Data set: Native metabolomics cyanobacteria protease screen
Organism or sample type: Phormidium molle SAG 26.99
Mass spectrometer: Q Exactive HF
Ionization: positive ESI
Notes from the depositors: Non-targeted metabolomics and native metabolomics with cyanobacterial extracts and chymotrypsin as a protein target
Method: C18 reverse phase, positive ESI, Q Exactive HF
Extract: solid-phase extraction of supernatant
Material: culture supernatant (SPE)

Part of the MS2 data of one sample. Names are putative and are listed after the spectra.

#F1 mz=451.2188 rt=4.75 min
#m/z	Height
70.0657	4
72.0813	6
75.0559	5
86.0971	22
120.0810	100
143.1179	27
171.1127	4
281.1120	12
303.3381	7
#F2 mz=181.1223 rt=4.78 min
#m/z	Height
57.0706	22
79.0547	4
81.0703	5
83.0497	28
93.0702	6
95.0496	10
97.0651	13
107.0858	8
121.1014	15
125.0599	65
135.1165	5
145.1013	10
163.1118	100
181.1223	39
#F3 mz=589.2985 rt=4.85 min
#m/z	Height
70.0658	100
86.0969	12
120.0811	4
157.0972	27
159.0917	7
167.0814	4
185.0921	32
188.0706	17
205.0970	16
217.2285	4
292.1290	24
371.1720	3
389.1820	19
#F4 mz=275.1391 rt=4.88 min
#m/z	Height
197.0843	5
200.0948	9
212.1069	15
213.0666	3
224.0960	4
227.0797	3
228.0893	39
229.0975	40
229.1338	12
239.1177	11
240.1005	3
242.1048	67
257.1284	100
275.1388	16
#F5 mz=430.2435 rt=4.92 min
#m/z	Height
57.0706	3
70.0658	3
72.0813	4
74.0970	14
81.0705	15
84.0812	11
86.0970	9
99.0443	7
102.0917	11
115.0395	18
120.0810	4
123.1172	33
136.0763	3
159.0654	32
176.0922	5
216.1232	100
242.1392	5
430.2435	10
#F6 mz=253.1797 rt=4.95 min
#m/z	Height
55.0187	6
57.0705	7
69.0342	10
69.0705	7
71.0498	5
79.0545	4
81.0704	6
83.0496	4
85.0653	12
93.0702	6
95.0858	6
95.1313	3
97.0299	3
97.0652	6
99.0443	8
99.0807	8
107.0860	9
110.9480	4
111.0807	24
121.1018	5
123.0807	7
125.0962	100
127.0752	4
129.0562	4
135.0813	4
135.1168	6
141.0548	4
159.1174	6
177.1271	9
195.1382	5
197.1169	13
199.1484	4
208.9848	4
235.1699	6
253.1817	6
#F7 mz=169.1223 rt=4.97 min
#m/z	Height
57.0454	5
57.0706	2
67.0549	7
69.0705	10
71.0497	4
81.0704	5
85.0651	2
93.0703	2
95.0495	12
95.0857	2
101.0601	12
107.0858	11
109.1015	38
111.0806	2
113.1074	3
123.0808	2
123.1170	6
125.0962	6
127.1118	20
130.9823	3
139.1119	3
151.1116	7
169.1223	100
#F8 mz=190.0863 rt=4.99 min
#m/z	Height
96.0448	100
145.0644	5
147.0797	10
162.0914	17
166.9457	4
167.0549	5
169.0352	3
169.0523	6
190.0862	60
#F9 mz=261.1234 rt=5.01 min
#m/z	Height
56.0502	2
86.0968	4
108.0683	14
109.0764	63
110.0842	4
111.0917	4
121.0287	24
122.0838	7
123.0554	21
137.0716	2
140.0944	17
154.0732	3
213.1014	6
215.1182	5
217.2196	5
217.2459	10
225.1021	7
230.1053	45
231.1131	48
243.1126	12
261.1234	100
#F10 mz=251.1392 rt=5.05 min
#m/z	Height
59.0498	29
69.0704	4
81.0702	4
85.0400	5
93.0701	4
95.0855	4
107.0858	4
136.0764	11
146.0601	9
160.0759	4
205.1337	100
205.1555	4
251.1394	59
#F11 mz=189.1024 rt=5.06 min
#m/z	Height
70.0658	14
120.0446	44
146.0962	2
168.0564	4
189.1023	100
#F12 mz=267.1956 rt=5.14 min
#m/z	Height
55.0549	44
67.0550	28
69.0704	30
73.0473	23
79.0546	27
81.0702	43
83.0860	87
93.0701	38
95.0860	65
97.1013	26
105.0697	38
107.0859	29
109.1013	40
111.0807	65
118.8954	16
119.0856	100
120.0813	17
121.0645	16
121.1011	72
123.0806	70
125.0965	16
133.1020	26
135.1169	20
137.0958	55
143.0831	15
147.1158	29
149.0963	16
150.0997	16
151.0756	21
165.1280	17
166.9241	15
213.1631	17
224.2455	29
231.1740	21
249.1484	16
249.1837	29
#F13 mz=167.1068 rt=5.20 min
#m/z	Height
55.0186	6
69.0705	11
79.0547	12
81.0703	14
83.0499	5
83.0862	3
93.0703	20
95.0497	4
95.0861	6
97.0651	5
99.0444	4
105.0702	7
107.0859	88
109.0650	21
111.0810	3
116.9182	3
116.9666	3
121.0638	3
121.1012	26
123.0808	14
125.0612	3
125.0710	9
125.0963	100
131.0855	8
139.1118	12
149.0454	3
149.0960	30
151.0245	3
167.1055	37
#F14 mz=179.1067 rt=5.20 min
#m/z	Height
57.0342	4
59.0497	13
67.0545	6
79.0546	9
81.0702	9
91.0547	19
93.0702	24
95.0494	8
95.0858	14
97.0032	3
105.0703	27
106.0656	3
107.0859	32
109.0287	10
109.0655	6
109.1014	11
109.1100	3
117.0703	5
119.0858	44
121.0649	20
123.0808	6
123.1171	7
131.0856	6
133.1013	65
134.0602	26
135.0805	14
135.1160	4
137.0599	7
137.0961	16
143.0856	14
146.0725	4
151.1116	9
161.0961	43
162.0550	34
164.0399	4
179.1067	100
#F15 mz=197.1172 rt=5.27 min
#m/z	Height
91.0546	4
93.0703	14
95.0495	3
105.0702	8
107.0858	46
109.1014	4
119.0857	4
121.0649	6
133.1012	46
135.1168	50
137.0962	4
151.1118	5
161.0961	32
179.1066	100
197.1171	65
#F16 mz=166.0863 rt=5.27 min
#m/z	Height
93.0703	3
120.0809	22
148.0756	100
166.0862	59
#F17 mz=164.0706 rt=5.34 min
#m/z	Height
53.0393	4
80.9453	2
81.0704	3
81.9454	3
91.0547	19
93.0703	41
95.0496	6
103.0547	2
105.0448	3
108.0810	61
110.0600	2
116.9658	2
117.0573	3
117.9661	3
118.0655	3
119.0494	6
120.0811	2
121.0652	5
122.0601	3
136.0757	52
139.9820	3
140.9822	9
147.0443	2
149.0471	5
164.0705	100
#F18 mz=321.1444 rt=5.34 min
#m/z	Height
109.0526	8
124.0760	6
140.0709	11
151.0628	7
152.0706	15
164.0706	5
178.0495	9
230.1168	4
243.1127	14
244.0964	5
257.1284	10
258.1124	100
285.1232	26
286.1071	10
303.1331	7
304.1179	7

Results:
F1 (451.2188): C21H31N4O7+; most likely C21H30N4O7 as [M+H]+. No structure assigned. Class: Polypeptides.
Fragment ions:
- 70.0657 C4H8N+
- 72.0813 C4H10N+
- 75.0559 C2H7N2O+
- 86.0971 C5H12N+
- 120.0810 C8H10N+
- 143.1179 C7H15N2O+
- 171.1127 C8H15N2O2+
F2 (181.1223): C11H17O2+; most likely C11H16O2 as [M+H]+. No structure assigned.
Fragment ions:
- 57.0706 C4H9+ (C7H8O2 lost)
- 81.0703 C6H9+ (C5H8O2 lost)
- 83.0497 C5H7O+ (C6H10O lost)
- 93.0702 C7H9+ (C4H8O2 lost)
- 95.0496 C6H7O+ (C5H10O lost)
- 97.0651 C6H9O+ (C5H8O lost)
- 107.0858 C8H11+ (C3H6O2 lost)
- 121.1014 C9H13+ (C2H4O2 lost)
- 125.0599 C7H9O2+ (C4H8 lost)
- 135.1165 C10H15+ (CH2O2 lost)
- 145.1013 C11H13+ (2 H2O lost)
- 163.1118 C11H15O+ (H2O lost)
- 181.1223 C11H17O2+ (precursor)
Possible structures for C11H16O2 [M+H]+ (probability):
- 3-methyl-1-(7-oxabicyclo[2.2.1]heptan-2-yl)but-2-en-1-one, CC(C)=CC(=O)C1CC2CCC1O2 9%
- 2,2-dimethyl-5,6,7,8-tetrahydro-3H-chromen-4-one, CC1(C)CC(=O)C2=C(CCCC2)O1 6%
- CC(C)=CC(=O)CC1CCCC1=O (in silico) 3%
- other 82%
F3 (589.2985): C28H41N6O8+; most likely C28H40N6O8 as [M+H]+. No structure assigned. Class: Polypeptides.
Fragment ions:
- 70.0658 C4H8N+
- 86.0969 C5H12N+
- 157.0972 C7H13N2O2+
- 159.0917 C10H11N2+
- 167.0814 C8H11N2O2+
- 185.0921 C8H13N2O3+
- 188.0706 C11H10NO2+
- 205.0970 C11H13N2O2+
- 217.2285 C12H29N2O+
- 389.1820 C19H25N4O5+
F4 (275.1391): C15H19N2O3+; most likely C15H18N2O3 as [M+H]+. No structure assigned.
Fragment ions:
- 212.1069 C14H14NO+ (CH5NO2 lost)
- 228.0893 C13H12N2O2+•
- 229.0975 C13H13N2O2+ (C2H6O lost)
- 229.1338 C14H17N2O+ (CH2O2 lost)
- 239.1177 C15H15N2O+ (2 H2O lost)
- 242.1048 C14H14N2O2+•
- 257.1284 C15H17N2O2+ (H2O lost)
- 275.1388 C15H19N2O3+ (precursor)
F5 (430.2435): Composition C21H36NO8+; not identified further. Class: Carboxylic acids and derivatives.
Fragment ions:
- 74.0970 C4H12N+
- 81.0705 C6H9+
- 84.0812 C5H10N+
- 86.0970 C5H12N+
- 99.0443 C5H7O2+
- 102.0917 C5H12NO+
- 115.0395 C5H7O3+
- 123.1172 C9H15+
- 159.0654 C7H11O4+
- 176.0922 C7H14NO4+
- 216.1232 C10H18NO4+
- 242.1392 C12H20NO4+ (C9H16O4 lost)
- 430.2435 C21H36NO8+ (precursor)
F6 (253.1797): Composition C15H25O3+; not identified further.
Fragment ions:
- 55.0187 C3H3O+ (C12H22O2 lost)
- 57.0705 C4H9+ (C11H16O3 lost)
- 69.0342 C4H5O+ (C11H20O2 lost)
- 69.0705 C5H9+ (C10H16O3 lost)
- 71.0498 C4H7O+ (C11H18O2 lost)
- 79.0545 C6H7+ (C9H18O3 lost)
- 81.0704 C6H9+ (C9H16O3 lost)
- 85.0653 C5H9O+ (C10H16O2 lost)
- 93.0702 C7H9+ (C8H16O3 lost)
- 95.0858 C7H11+ (C8H14O3 lost)
- 97.0652 C6H9O+ (C9H16O2 lost)
- 99.0443 C5H7O2+ (C10H18O lost)
- 99.0807 C6H11O+ (C9H14O2 lost)
- 107.0860 C8H11+ (C7H14O3 lost)
- 111.0807 C7H11O+ (C8H14O2 lost)
- 121.1018 C9H13+ (C6H12O3 lost)
- 123.0807 C8H11O+ (C7H14O2 lost)
- 125.0962 C8H13O+ (C7H12O2 lost)
- 127.0752 C7H11O2+ (C8H14O lost)
- 135.1168 C10H15+ (C5H10O3 lost)
- 159.1174 C12H15+ (C3H10O3 lost)
- 177.1271 C12H17O+ (C3H8O2 lost)
- 195.1382 C12H19O2+ (C3H6O lost)
- 197.1169 C11H17O3+ (C4H8 lost)
- 235.1699 C15H23O2+ (H2O lost)
- 253.1817 C15H25O3+ (precursor)
F7 (169.1223): C10H17O2+; most likely C10H16O2 as [M+H]+. No structure assigned.
Fragment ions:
- 57.0706 C4H9+ (C6H8O2 lost)
- 67.0549 C5H7+ (C5H10O2 lost)
- 69.0705 C5H9+ (C5H8O2 lost)
- 71.0497 C4H7O+ (C6H10O lost)
- 81.0704 C6H9+ (C4H8O2 lost)
- 85.0651 C5H9O+ (C5H8O lost)
- 93.0703 C7H9+ (C3H8O2 lost)
- 95.0495 C6H7O+ (C4H10O lost)
- 95.0857 C7H11+ (C3H6O2 lost)
- 101.0601 C5H9O2+ (C5H8 lost)
- 107.0858 C8H11+ (C2H6O2 lost)
- 109.1015 C8H13+ (C2H4O2 lost)
- 111.0806 C7H11O+ (C3H6O lost)
- 123.0808 C8H11O+ (C2H6O lost)
- 123.1170 C9H15+ (CH2O2 lost)
- 125.0962 C8H13O+ (C2H4O lost)
- 127.1118 C8H15O+ (C2H2O lost)
- 139.1119 C9H15O+ (CH2O lost)
- 151.1116 C10H15O+ (H2O lost)
- 169.1223 C10H17O2+ (precursor)
F8 (190.0863): Composition C11H12NO2+; not identified further.
Fragment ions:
- 96.0448 C5H6NO+ (C6H6O lost)
- 145.0644 C10H9O+ (CH3NO lost)
- 162.0914 C10H12NO+ (CO lost)
- 190.0862 C11H12NO2+ (precursor)
F9 (261.1234): Composition C14H17N2O3+; not identified further.
Fragment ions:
- 86.0968 C5H12N+ (C9H5NO3 lost)
- 108.0683 C6H8N2+•
- 109.0764 C6H9N2+ (C8H8O3 lost)
- 111.0917 C6H11N2+ (C8H6O3 lost)
- 121.0287 C7H5O2+ (C7H12N2O lost)
- 122.0838 C7H10N2+•
- 123.0554 C6H7N2O+ (C8H10O2 lost)
- 215.1182 C13H15N2O+ (CH2O2 lost)
- 225.1021 C14H13N2O+ (2 H2O lost)
- 230.1053 C13H14N2O2+•
- 231.1131 C13H15N2O2+ (CH2O lost)
- 243.1126 C14H15N2O2+ (H2O lost)
- 261.1234 C14H17N2O3+ (precursor)
F10 (251.1392): Tentative composition C13H19N2O3+. Class: Carboxylic acids and derivatives.
Fragment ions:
- 59.0498 C3H7O+ (C10H12N2O2 lost)
- 81.0702 C6H9+ (C7H10N2O3 lost)
- 85.0400 C3H5N2O+ (C10H14O2 lost)
- 136.0764 C8H10NO+ (C5H9NO2 lost)
- 146.0601 C9H8NO+ (C4H11NO2 lost)
- 160.0759 C10H10NO+ (C3H9NO2 lost)
- 205.1337 C12H17N2O+ (CH2O2 lost)
- 251.1394 C13H19N2O3+ (precursor)
F11 (189.1024): C11H13N2O+; most likely C11H12N2O as [M+H]+. No structure assigned.
Fragment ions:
- 70.0658 C4H8N+ (C7H5NO lost)
- 120.0446 C7H6NO+ (C4H7N lost)
- 146.0962 C10H12N+ (HNCO lost)
- 189.1023 C11H13N2O+ (precursor)
Possible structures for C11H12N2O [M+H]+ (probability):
- 1,2,3,9-tetrahydropyrrolo[2,1-b]quinazolin-9-ol, OC1c2ccccc2N=C2CCCN21 48%
- 2-propan-2-yl-3H-quinazolin-4-one, CC(C)c1nc2ccccc2c(=O)[nH]1 6%
- other 46%
F12 (267.1956): Precursor ion composition C16H27O3+; no structure assigned.
Fragment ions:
- 55.0549 C4H7+
- 67.0550 C5H7+
- 69.0704 C5H9+ (C11H18O3 lost)
- 79.0546 C6H7+ (C10H20O3 lost)
- 81.0702 C6H9+ (C10H18O3 lost)
- 83.0860 C6H11+ (C10H16O3 lost)
- 93.0701 C7H9+ (C9H18O3 lost)
- 95.0860 C7H11+ (C9H16O3 lost)
- 97.1013 C7H13+ (C9H14O3 lost)
- 105.0697 C8H9+ (C8H18O3 lost)
- 107.0859 C8H11+ (C8H16O3 lost)
- 109.1013 C8H13+ (C8H14O3 lost)
- 111.0807 C7H11O+ (C9H16O2 lost)
- 119.0856 C9H11+ (C7H16O3 lost)
- 121.0645 C8H9O+ (C8H18O2 lost)
- 121.1011 C9H13+ (C7H14O3 lost)
- 123.0806 C8H11O+ (C8H16O2 lost)
- 125.0965 C8H13O+ (C8H14O2 lost)
- 133.1020 C10H13+ (C6H14O3 lost)
- 135.1169 C10H15+ (C6H12O3 lost)
- 137.0958 C9H13O+ (C7H14O2 lost)
- 149.0963 C10H13O+ (C6H14O2 lost)
- 151.0756 C9H11O2+ (C7H16O lost)
- 165.1280 C11H17O+ (C5H10O2 lost)
- 231.1740 C16H23O+ (2 H2O lost)
F13 (167.1068): Composition C10H15O2+; not identified further.
Fragment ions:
- 55.0186 C3H3O+ (C7H12O lost)
- 69.0705 C5H9+ (C5H6O2 lost)
- 79.0547 C6H7+ (C4H8O2 lost)
- 81.0703 C6H9+ (C4H6O2 lost)
- 83.0499 C5H7O+ (C5H8O lost)
- 93.0703 C7H9+ (C3H6O2 lost)
- 95.0497 C6H7O+ (C4H8O lost)
- 95.0861 C7H11+ (C3H4O2 lost)
- 97.0651 C6H9O+ (C4H6O lost)
- 99.0444 C5H7O2+ (C5H8 lost)
- 105.0702 C8H9+ (C2H6O2 lost)
- 107.0859 C8H11+ (C2H4O2 lost)
- 109.0650 C7H9O+ (C3H6O lost)
- 121.1012 C9H13+ (CH2O2 lost)
- 123.0808 C8H11O+ (C2H4O lost)
- 125.0963 C8H13O+ (C2H2O lost)
- 131.0855 C10H11+ (2 H2O lost)
- 139.1118 C9H15O+ (CO lost)
- 149.0960 C10H13O+ (H2O lost)
- 167.1055 C10H15O2+ (precursor)
F14 (179.1067): Composition C11H15O2+; not identified further.
Fragment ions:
- 57.0342 C3H5O+ (C8H10O lost)
- 59.0497 C3H7O+ (C8H8O lost)
- 67.0545 C5H7+ (C6H8O2 lost)
- 79.0546 C6H7+ (C5H8O2 lost)
- 81.0702 C6H9+ (C5H6O2 lost)
- 91.0547 C7H7+ (C4H8O2 lost)
- 93.0702 C7H9+ (C4H6O2 lost)
- 95.0494 C6H7O+ (C5H8O lost)
- 95.0858 C7H11+ (C4H4O2 lost)
- 105.0703 C8H9+ (C3H6O2 lost)
- 107.0859 C8H11+ (C3H4O2 lost)
- 109.0287 C6H5O2+ (C5H10 lost)
- 109.0655 C7H9O+ (C4H6O lost)
- 109.1014 C8H13+ (C3H2O2 lost)
- 117.0703 C9H9+ (C2H6O2 lost)
- 119.0858 C9H11+ (C2H4O2 lost)
- 121.0649 C8H9O+ (C3H6O lost)
- 123.0808 C8H11O+ (C3H4O lost)
- 123.1171 C9H15+ (C2O2 lost)
- 131.0856 C10H11+ (CH4O2 lost)
- 133.1013 C10H13+ (CH2O2 lost)
- 135.0805 C9H11O+ (C2H4O lost)
- 137.0599 C8H9O2+ (C3H6 lost)
- 137.0961 C9H13O+ (C2H2O lost)
- 143.0856 C11H11+ (2 H2O lost)
- 151.1116 C10H15O+ (CO lost)
- 161.0961 C11H13O+ (H2O lost)
- 179.1067 C11H15O2+ (precursor)
F15 (197.1172): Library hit: Loliolide; C11H16O3; [M+H]+; CC1(C)CC(O)CC2(C)OC(=O)C=C12. Stereochemistry is not determined. Belongs to Organoheterocyclic compounds / Benzofurans.
Fragment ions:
- 91.0546 C7H7+ (C4H10O3 lost)
- 93.0703 C7H9+ (C4H8O3 lost)
- 95.0495 C6H7O+ (C5H10O2 lost)
- 105.0702 C8H9+ (C3H8O3 lost)
- 107.0858 C8H11+ (C3H6O3 lost)
- 109.1014 C8H13+ (C3H4O3 lost)
- 119.0857 C9H11+ (C2H6O3 lost)
- 121.0649 C8H9O+ (C3H8O2 lost)
- 133.1012 C10H13+ (CH2O2 + H2O lost)
- 135.1168 C10H15+ (CH2O3 lost)
- 137.0962 C9H13O+ (C2H4O2 lost)
- 151.1118 C10H15O+ (CH2O2 lost)
- 161.0961 C11H13O+ (2 H2O lost)
- 179.1066 C11H15O2+ (H2O lost)
- 197.1171 C11H17O3+ (precursor)
F16 (166.0863): C9H12NO2+; most likely C9H11NO2 as [M+H]+. No structure assigned.
Fragment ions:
- 120.0809 C8H10N+ (CH2O2 lost)
- 148.0756 C9H10NO+ (H2O lost)
- 166.0862 C9H12NO2+ (precursor)
F17 (164.0706): Composition C9H10NO2+; not identified further.
Fragment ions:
- 53.0393 C4H5+ (C5H5NO2 lost)
- 81.0704 C6H9+ (C3HNO2 lost)
- 91.0547 C7H7+ (C2H3NO2 lost)
- 93.0703 C7H9+ (C2HNO2 lost)
- 95.0496 C6H7O+ (C3H3NO lost)
- 108.0810 C7H10N+ (C2O2 lost)
- 118.0655 C8H8N+ (CH2O2 lost)
- 119.0494 C8H7O+ (CH3NO lost)
- 121.0652 C8H9O+ (HNCO lost)
- 122.0601 C7H8NO+ (C2H2O lost)
- 136.0757 C8H10NO+ (CO lost)
- 164.0705 C9H10NO2+ (precursor)
F18 (321.1444): Composition C16H21N2O5+; not identified further.
Fragment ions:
- 124.0760 C7H10NO+ (C9H11NO4 lost)
- 140.0709 C7H10NO2+ (C9H11NO3 lost)
- 152.0706 C8H10NO2+ (C8H11NO3 lost)
- 164.0706 C9H10NO2+ (C7H11NO3 lost)
- 178.0495 C9H8NO3+ (C7H13NO2 lost)
- 243.1127 C14H15N2O2+ (C2H6O3 lost)
- 257.1284 C15H17N2O2+ (CH2O2 + H2O lost)
- 258.1124 C15H16NO3+ (CH5NO2 lost)
- 285.1232 C16H17N2O3+ (2 H2O lost)
- 304.1179 C16H18NO5+ (NH3 lost)
